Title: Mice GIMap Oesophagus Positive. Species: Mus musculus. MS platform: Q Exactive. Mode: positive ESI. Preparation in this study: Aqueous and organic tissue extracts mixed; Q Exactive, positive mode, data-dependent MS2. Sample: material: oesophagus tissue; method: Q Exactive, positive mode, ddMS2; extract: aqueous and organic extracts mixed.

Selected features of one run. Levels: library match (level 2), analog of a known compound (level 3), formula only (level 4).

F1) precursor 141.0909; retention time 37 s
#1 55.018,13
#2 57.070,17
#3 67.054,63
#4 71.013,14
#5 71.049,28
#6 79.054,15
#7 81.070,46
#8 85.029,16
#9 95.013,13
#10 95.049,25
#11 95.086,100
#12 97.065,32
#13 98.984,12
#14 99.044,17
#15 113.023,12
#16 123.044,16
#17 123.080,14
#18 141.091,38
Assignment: Likely formula C8H12O2 ([M+H]+, ion C8H13O2+). Confidence 0.72.
Candidates for C8H14O3 [M+H-H2O]+, with the chance of each: 2-Oxooctanoic acid, CCCCCCC(=O)C(=O)O 0.10 | 4-keto-n-caprylic acid, CCCCC(=O)CCC(=O)O 0.04 | not listed 0.86
Peaks: 141.091 = C8H13O2+ precursor | 123.080 = C8H11O+ (H2O lost) | 99.044 = C5H7O2+ (C3H6 lost) | 97.065 = C6H9O+ (C2H4O lost) | 95.086 = C7H11+ (CH2O2 lost) | 95.049 = C6H7O+ (C2H6O lost) | 85.029 = C4H5O2+ (C4H8 lost) | 81.070 = C6H9+ (C2H4O2 lost) | 79.054 = C6H7+ (C2H6O2 lost) | 71.049 = C4H7O+ (C4H6O lost) | 71.013 = C3H3O2+ (C5H10 lost) | 67.054 = C5H7+ (C3H6O2 lost) | 57.070 = C4H9+ (C4H4O2 lost) | 55.018 = C3H3O+ (C5H10O lost)

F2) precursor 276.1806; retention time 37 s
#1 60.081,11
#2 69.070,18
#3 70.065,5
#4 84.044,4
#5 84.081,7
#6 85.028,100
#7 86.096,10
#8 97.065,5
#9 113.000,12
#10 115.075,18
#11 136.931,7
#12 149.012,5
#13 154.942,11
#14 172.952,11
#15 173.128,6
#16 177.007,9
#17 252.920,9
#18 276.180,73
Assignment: [M+H]+ of CAR 6:0;O, C13H25NO5 (rule-based lipid annotation).
Peaks: 276.180 = C13H26NO5+ precursor | 115.075 = C6H11O2+ | 97.065 = C6H9O+ | 86.096 = C5H12N+ | 85.028 = C4H5O2+ | 84.081 = C5H10N+ | 84.044 = C4H6NO+ | 70.065 = C4H8N+ | 69.070 = C5H9+ | 60.081 = C3H10N+

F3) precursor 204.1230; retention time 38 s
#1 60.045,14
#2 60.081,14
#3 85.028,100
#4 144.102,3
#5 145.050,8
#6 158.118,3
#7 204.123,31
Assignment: The ion is C9H18NO4+. Class: Carboxylic acids and derivatives. Confidence 1.00.
Peaks: 204.123 = C9H18NO4+ precursor | 145.050 = C6H9O4+ (C3H9N lost) | 85.028 = C4H5O2+ | 60.081 = C3H10N+ | 60.045 = C2H6NO+

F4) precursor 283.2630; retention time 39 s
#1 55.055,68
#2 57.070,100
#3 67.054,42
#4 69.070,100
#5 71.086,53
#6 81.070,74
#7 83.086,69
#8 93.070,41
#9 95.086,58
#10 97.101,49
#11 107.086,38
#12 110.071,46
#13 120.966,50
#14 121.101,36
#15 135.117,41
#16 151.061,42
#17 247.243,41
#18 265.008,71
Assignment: Level 3: C18H34O2 | [M+H]+ | FA 18:1 or isomer. Double-bond position and branching are not determined. Compound class: fatty acid.
Peaks: 247.243 = C18H31+ (2 H2O lost) | 135.117 = C10H15+ | 121.101 = C9H13+ | 107.086 = C8H11+ | 97.101 = C7H13+ | 95.086 = C7H11+ | 93.070 = C7H9+ | 83.086 = C6H11+ | 81.070 = C6H9+ | 71.086 = C5H11+ | 69.070 = C5H9+ | 67.054 = C5H7+ | 57.070 = C4H9+ | 55.055 = C4H7+

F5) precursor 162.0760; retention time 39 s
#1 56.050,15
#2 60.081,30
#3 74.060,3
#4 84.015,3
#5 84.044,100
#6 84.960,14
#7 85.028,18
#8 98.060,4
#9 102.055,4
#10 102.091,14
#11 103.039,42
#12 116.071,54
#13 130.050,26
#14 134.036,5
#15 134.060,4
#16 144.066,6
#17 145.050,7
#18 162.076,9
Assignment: Level 3: C6H11NO4 | [M+H]+ | Glutamic acid gamma methyl ester or isomer | COC(=O)CCC(N)C(=O)O.
Peaks: 162.076 = C6H12NO4+ precursor | 145.050 = C6H9O4+ (NH3 lost) | 144.066 = C6H10NO3+ (H2O lost) | 130.050 = C5H8NO3+ (CH4O lost) | 116.071 = C5H10NO2+ (CH2O2 lost) | 103.039 = C4H7O3+ (C2H5NO lost) | 102.055 = C4H8NO2+ (C2H4O2 lost) | 98.060 = C5H8NO+ (CH2O2 + H2O lost) | 85.028 = C4H5O2+ (C2H7NO2 lost) | 84.044 = C4H6NO+ (C2H6O3 lost) | 56.050 = C3H6N+

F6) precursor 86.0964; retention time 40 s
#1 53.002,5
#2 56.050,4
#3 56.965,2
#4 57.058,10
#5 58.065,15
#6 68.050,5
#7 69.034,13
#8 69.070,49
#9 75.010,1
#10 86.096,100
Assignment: The ion is C5H12N+. Confidence 1.00.
Peaks: 86.096 = C5H12N+ precursor | 69.070 = C5H9+ (NH3 lost) | 58.065 = C3H8N+ (C2H4 lost) | 56.050 = C3H6N+ (C2H6 lost)

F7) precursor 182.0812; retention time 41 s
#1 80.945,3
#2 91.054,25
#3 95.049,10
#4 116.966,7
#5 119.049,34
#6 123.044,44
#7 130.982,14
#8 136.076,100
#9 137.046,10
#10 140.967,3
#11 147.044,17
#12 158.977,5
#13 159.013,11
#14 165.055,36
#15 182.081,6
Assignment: The ion is C9H12NO3+. Class: Carboxylic acids and derivatives. Confidence 1.00.
Peaks: 182.081 = C9H12NO3+ precursor | 165.055 = C9H9O3+ (NH3 lost) | 147.044 = C9H7O2+ (H2O + NH3 lost) | 136.076 = C8H10NO+ (CH2O2 lost) | 123.044 = C7H7O2+ (C2H5NO lost) | 119.049 = C8H7O+ (CH5NO2 lost) | 95.049 = C6H7O+ (C3H5NO2 lost) | 91.054 = C7H7+ (C2H5NO3 lost)

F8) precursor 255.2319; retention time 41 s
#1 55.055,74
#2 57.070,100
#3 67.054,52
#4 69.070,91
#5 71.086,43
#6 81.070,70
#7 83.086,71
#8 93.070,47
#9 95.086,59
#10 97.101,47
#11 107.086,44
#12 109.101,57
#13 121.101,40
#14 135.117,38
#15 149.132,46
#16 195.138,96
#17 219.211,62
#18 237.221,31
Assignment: The ion is C16H31O2+. Class: Fatty Acyls. Confidence 1.00.
Peaks: 237.221 = C16H29O+ (H2O lost) | 219.211 = C16H27+ (2 H2O lost) | 135.117 = C10H15+ | 121.101 = C9H13+ | 109.101 = C8H13+ | 107.086 = C8H11+ | 97.101 = C7H13+ | 95.086 = C7H11+ | 93.070 = C7H9+ | 83.086 = C6H11+ | 81.070 = C6H9+ | 71.086 = C5H11+ | 69.070 = C5H9+ | 67.054 = C5H7+ | 57.070 = C4H9+ | 55.055 = C4H7+
